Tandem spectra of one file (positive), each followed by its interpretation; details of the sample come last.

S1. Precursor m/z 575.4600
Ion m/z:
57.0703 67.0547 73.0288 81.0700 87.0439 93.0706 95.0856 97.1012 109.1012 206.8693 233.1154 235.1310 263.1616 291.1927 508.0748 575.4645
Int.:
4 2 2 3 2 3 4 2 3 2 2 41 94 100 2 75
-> No annotation. RT 7.4 min.

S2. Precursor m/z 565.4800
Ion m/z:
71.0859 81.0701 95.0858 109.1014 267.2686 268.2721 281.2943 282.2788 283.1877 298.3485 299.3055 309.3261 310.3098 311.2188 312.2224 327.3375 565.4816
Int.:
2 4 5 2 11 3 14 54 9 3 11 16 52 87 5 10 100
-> No annotation. RT 7.4 min.

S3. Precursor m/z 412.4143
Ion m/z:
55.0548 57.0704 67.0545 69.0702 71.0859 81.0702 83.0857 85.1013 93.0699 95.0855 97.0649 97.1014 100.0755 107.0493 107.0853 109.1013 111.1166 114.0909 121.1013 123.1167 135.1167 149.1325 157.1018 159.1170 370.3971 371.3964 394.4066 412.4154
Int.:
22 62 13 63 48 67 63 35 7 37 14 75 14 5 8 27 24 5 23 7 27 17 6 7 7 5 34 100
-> Ion formula probably C26H54NO2+. Estimated probability 0.81. RT 7.4 min.
Assigned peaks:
m/z 412.4154 C26H54NO2+ (precursor)
m/z 394.4066 C26H52NO+ (loss of H2O)
m/z 149.1325 C11H17+
m/z 123.1167 C9H15+
m/z 114.0909 C6H12NO+
m/z 111.1166 C8H15+
m/z 109.1013 C8H13+
m/z 107.0853 C8H11+
m/z 100.0755 C5H10NO+
m/z 97.1014 C7H13+
m/z 97.0649 C6H9O+
m/z 95.0855 C7H11+
m/z 93.0699 C7H9+
m/z 85.1013 C6H13+
m/z 83.0857 C6H11+
m/z 81.0702 C6H9+
m/z 71.0859 C5H11+
m/z 69.0702 C5H9+
m/z 67.0545 C5H7+
m/z 57.0704 C4H9+
m/z 55.0548 C4H7+

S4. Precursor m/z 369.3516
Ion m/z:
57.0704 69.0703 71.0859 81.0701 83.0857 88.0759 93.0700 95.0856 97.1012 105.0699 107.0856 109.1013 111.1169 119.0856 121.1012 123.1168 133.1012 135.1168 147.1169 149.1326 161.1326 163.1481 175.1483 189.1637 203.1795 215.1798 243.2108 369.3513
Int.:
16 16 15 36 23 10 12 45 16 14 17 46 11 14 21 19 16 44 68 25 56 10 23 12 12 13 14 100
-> Ion formula C27H45+; adduct and structure open. Class: Steroids and steroid derivatives. Estimated probability 1.00. RT 7.4 min.
Assigned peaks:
m/z 369.3513 C27H45+ (precursor)
m/z 243.2108 C18H27+
m/z 215.1798 C16H23+
m/z 203.1795 C15H23+
m/z 189.1637 C14H21+
m/z 175.1483 C13H19+
m/z 163.1481 C12H19+
m/z 161.1326 C12H17+
m/z 149.1326 C11H17+
m/z 147.1169 C11H15+
m/z 123.1168 C9H15+
m/z 119.0856 C9H11+
m/z 111.1169 C8H15+
m/z 109.1013 C8H13+
m/z 107.0856 C8H11+
m/z 105.0699 C8H9+
m/z 97.1012 C7H13+
m/z 95.0856 C7H11+
m/z 93.0700 C7H9+
m/z 83.0857 C6H11+
m/z 81.0701 C6H9+
m/z 71.0859 C5H11+
m/z 69.0703 C5H9+
m/z 57.0704 C4H9+

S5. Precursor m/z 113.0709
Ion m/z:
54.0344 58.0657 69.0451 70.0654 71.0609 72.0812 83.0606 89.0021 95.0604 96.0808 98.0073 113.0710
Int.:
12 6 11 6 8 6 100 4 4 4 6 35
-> Ion formula C5H9N2O+; adduct and structure open. Estimated probability 1.00. RT 7.4 min.
Assigned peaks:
m/z 113.0710 C5H9N2O+ (precursor)
m/z 83.0606 C4H7N2+ (loss of CH2O)
m/z 71.0609 C3H7N2+ (loss of C2H2O)
m/z 70.0654 C4H8N+ (loss of HNCO)
m/z 69.0451 C3H5N2+ (loss of C2H4O)
m/z 58.0657 C3H8N+ (loss of C2HNO)
m/z 54.0344 C3H4N+ (loss of C2H5NO)
Chance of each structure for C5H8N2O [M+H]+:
2H-pyrimidin-1-ylmethanol, OCN1C=CC=NC1 24%
N#CCCN1COC1 (in silico) 3%
none of these 73%

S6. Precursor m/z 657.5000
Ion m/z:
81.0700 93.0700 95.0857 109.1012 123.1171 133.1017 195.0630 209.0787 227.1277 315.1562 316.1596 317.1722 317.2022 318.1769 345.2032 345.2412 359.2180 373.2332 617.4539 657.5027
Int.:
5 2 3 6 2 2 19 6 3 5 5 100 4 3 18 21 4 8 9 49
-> Not annotated. RT 7.4 min.

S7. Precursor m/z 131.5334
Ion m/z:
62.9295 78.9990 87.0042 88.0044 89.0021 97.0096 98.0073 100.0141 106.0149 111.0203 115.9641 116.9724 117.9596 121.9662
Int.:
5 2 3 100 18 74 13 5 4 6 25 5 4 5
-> Unknown. RT 7.5 min.

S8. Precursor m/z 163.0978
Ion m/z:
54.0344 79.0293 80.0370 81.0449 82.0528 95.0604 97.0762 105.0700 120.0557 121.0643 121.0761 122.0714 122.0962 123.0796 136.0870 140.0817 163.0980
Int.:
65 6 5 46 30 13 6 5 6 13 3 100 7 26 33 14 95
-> Ion formula C8H11N4+; adduct and structure open. Estimated probability 1.00. RT 7.5 min.
Assigned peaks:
m/z 163.0980 C8H11N4+ (precursor)
m/z 136.0870 C7H10N3+ (loss of HCN)
m/z 122.0714 C6H8N3+ (loss of C2H3N)
m/z 121.0643 C6H7N3+•
m/z 120.0557 C6H6N3+ (loss of C2H5N)
m/z 97.0762 C5H9N2+ (loss of C3H2N2)
m/z 95.0604 C5H7N2+ (loss of C3H4N2)
m/z 81.0449 C4H5N2+ (loss of C4H6N2)
m/z 79.0293 C4H3N2+ (loss of C4H8N2)
m/z 54.0344 C3H4N+

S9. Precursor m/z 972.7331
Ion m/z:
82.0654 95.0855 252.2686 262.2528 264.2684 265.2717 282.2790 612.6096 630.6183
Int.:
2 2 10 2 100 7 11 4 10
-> Ion C54H102NO13+, likely [M+H]+ of C54H101NO13; structure open. Class: Sphingolipids. Estimated probability 0.98. RT 7.6 min.
Assigned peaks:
m/z 630.6183 C42H80NO2+
m/z 282.2790 C18H36NO+
m/z 264.2684 C18H34N+
m/z 252.2686 C17H34N+

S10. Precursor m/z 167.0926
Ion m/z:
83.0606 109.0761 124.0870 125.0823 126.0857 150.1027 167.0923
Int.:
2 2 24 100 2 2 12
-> Ion C7H11N4O+, likely [M+H]+ of C7H10N4O; structure open. Class: Organonitrogen compounds. Estimated probability 0.95. RT 7.6 min.
Assigned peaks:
m/z 167.0923 C7H11N4O+ (precursor)
m/z 125.0823 C5H9N4+ (loss of C2H2O)
m/z 124.0870 C6H10N3+ (loss of HNCO)
Chance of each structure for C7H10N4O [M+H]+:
CC(=O)Nc1nc(C)nc(C)n1 (in silico) 6%
CC(=O)Nc1nnc(C)c(C)n1 (in silico) 5%
N-[6-(methylamino)pyrimidin-4-yl]acetamide, CNc1cc(NC(C)=O)ncn1 4%
none of these 85%

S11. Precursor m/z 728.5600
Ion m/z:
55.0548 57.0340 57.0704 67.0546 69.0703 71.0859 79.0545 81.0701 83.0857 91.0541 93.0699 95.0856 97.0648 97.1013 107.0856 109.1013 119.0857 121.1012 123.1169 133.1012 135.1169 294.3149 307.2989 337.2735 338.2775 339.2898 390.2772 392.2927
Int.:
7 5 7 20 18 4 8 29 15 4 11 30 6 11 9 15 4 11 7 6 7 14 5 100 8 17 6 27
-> Ion formula C41H79NO7P+; adduct and structure open. Estimated probability 1.00. RT 7.7 min.
Assigned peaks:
m/z 392.2927 C20H43NO4P+
m/z 339.2898 C21H39O3+
m/z 337.2735 C21H37O3+
m/z 307.2989 C21H39O+
m/z 294.3149 C20H40N+
m/z 123.1169 C9H15+
m/z 109.1013 C8H13+
m/z 107.0856 C8H11+
m/z 97.1013 C7H13+
m/z 97.0648 C6H9O+
m/z 95.0856 C7H11+
m/z 93.0699 C7H9+
m/z 91.0541 C7H7+
m/z 83.0857 C6H11+
m/z 81.0701 C6H9+
m/z 79.0545 C6H7+
m/z 71.0859 C5H11+
m/z 69.0703 C5H9+
m/z 67.0546 C5H7+
m/z 57.0704 C4H9+
m/z 57.0340 C3H5O+
m/z 55.0548 C4H7+

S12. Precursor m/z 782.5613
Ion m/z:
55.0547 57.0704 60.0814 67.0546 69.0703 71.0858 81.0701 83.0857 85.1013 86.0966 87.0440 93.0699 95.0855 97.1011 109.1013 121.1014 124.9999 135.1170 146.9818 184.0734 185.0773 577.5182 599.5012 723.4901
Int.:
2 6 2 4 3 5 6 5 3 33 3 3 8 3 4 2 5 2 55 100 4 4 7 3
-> Ion formula C42H82NNaO8P+; adduct and structure open. Estimated probability 0.95. RT 7.7 min.
Assigned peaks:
m/z 146.9818 C2H5NaO4P+
m/z 95.0855 C7H11+
m/z 86.0966 C5H12N+
m/z 83.0857 C6H11+
m/z 81.0701 C6H9+
m/z 71.0858 C5H11+
m/z 67.0546 C5H7+
m/z 57.0704 C4H9+

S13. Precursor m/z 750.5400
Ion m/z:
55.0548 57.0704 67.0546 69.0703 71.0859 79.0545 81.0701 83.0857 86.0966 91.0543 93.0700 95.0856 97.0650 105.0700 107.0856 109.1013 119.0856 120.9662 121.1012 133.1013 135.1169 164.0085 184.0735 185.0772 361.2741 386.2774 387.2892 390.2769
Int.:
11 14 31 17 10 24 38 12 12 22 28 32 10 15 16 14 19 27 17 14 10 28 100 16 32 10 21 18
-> Ion formula C43H77NO7P+; adduct and structure open. Class: Glycerophospholipids. Estimated probability 1.00. RT 7.7 min.
Assigned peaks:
m/z 390.2769 C20H41NO4P+
m/z 387.2892 C25H39O3+
m/z 361.2741 C23H37O3+
m/z 184.0735 C5H15NO4P+
m/z 119.0856 C9H11+
m/z 109.1013 C8H13+
m/z 107.0856 C8H11+
m/z 105.0700 C8H9+
m/z 97.0650 C6H9O+
m/z 95.0856 C7H11+
m/z 93.0700 C7H9+
m/z 91.0543 C7H7+
m/z 86.0966 C5H12N+
m/z 83.0857 C6H11+
m/z 81.0701 C6H9+
m/z 79.0545 C6H7+
m/z 71.0859 C5H11+
m/z 69.0703 C5H9+
m/z 67.0546 C5H7+
m/z 57.0704 C4H9+
m/z 55.0548 C4H7+

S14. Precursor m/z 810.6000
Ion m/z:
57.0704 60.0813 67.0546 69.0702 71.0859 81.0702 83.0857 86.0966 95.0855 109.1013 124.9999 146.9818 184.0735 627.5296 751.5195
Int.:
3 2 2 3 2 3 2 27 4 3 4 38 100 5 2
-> Ion C46H85NO8P+, likely [M+H]+ of C46H84NO8P; structure open. Estimated probability 0.91. RT 7.7 min.
Assigned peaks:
m/z 184.0735 C5H15NO4P+
m/z 86.0966 C5H12N+

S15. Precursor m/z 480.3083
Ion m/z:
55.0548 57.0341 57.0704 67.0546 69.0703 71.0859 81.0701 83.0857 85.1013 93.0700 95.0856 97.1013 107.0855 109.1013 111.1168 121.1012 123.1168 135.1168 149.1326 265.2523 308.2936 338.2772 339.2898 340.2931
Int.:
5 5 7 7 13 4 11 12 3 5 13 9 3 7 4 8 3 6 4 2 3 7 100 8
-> Fragments are those of a lysophosphatidylethanolamine. Mass fits LPE 18:1, C23H46NO7P, as [M+H]+. RT 7.7 min.
Assigned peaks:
m/z 339.2898 C21H39O3+
m/z 109.1013 C8H13+
m/z 97.1013 C7H13+
m/z 95.0856 C7H11+
m/z 93.0700 C7H9+
m/z 83.0857 C6H11+
m/z 81.0701 C6H9+
m/z 71.0859 C5H11+
m/z 69.0703 C5H9+
m/z 67.0546 C5H7+
m/z 57.0704 C4H9+
m/z 57.0341 C3H5O+
m/z 55.0548 C4H7+

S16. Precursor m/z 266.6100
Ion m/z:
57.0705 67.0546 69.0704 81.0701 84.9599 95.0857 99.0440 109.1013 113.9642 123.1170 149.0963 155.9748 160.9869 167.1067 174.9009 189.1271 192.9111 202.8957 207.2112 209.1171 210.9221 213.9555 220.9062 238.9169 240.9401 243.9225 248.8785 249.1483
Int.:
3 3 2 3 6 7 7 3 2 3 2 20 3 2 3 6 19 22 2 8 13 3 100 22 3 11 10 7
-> No annotation. RT 7.8 min.

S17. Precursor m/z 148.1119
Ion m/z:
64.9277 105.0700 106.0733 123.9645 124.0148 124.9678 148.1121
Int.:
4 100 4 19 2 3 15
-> Ion formula C10H14N+; adduct and structure open. Estimated probability 0.99. RT 7.8 min.
Assigned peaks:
m/z 148.1121 C10H14N+ (precursor)
m/z 105.0700 C8H9+ (loss of C2H5N)

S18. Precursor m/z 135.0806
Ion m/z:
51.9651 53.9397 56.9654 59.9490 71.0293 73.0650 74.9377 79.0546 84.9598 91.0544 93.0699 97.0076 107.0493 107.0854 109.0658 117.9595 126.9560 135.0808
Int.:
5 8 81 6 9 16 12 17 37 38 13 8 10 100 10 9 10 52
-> Ion formula C9H11O+; adduct and structure open. Estimated probability 1.00. RT 8.2 min.
Assigned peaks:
m/z 135.0808 C9H11O+ (precursor)
m/z 109.0658 C7H9O+ (loss of C2H2)
m/z 107.0854 C8H11+ (loss of CO)
m/z 107.0493 C7H7O+ (loss of C2H4)
m/z 93.0699 C7H9+ (loss of C2H2O)
m/z 91.0544 C7H7+ (loss of C2H4O)
m/z 79.0546 C6H7+ (loss of C3H4O)

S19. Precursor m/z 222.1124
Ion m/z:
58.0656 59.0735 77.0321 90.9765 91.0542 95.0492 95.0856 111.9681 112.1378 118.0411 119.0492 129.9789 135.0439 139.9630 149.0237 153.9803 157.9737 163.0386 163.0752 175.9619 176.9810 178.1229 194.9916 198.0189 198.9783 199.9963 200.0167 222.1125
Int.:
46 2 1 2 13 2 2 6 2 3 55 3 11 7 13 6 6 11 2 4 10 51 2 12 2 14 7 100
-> Ion formula C12H16NO3+; adduct and structure open. Estimated probability 1.00. RT 8.2 min.
Assigned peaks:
m/z 222.1125 C12H16NO3+ (precursor)
m/z 178.1229 C11H16NO+ (loss of CO2)
m/z 163.0386 C9H7O3+ (loss of C3H9N)
m/z 149.0237 C8H5O3+ (loss of C4H11N)
m/z 135.0439 C8H7O2+ (loss of C4H9NO)
m/z 119.0492 C8H7O+
m/z 91.0542 C7H7+
m/z 58.0656 C3H8N+
Chance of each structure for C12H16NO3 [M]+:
C[N+](C)(C)CC(=O)c1ccc(C(=O)O)cc1 (in silico) 10%
C[N+](C)(C)C(C(=O)O)C(=O)c1ccccc1 (in silico) 10%
none of these 80%

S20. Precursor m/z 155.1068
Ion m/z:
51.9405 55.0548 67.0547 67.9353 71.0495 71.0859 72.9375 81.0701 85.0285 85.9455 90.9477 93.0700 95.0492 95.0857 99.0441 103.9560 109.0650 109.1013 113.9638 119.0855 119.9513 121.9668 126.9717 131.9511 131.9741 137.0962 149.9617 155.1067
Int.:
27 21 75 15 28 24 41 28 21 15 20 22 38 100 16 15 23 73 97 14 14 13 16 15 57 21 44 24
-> Ion formula C9H15O2+; adduct and structure open. Estimated probability 1.00. RT 8.5 min.
Assigned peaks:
m/z 155.1067 C9H15O2+ (precursor)
m/z 137.0962 C9H13O+ (loss of H2O)
m/z 119.0855 C9H11+ (loss of 2 H2O)
m/z 109.1013 C8H13+ (loss of CH2O2)
m/z 109.0650 C7H9O+ (loss of C2H6O)
m/z 99.0441 C5H7O2+ (loss of C4H8)
m/z 95.0857 C7H11+ (loss of C2H4O2)
m/z 95.0492 C6H7O+ (loss of C3H8O)
m/z 93.0700 C7H9+ (loss of C2H6O2)
m/z 85.0285 C4H5O2+ (loss of C5H10)
m/z 81.0701 C6H9+ (loss of C3H6O2)
m/z 71.0859 C5H11+ (loss of C4H4O2)
m/z 71.0495 C4H7O+ (loss of C5H8O)
m/z 67.0547 C5H7+ (loss of C4H8O2)
m/z 55.0548 C4H7+
Chance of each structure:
5-pentyl-3H-furan-2-one, CCCCCC1=CCC(=O)O1 as [M+H]+ 5%
4-oxononanoic acid, CCCCCC(=O)CCC(=O)O as [M+H-H2O]+ 5%
none of these 90%

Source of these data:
Sample origin: Homo sapiens
MS platform: Q Exactive
Sample: clinical group: healthy; material: vagina; method: C18 positive ESI, Q Exactive; extract: ethanol-water (9:1)
Data set: Amerindians UrbanizationGradient
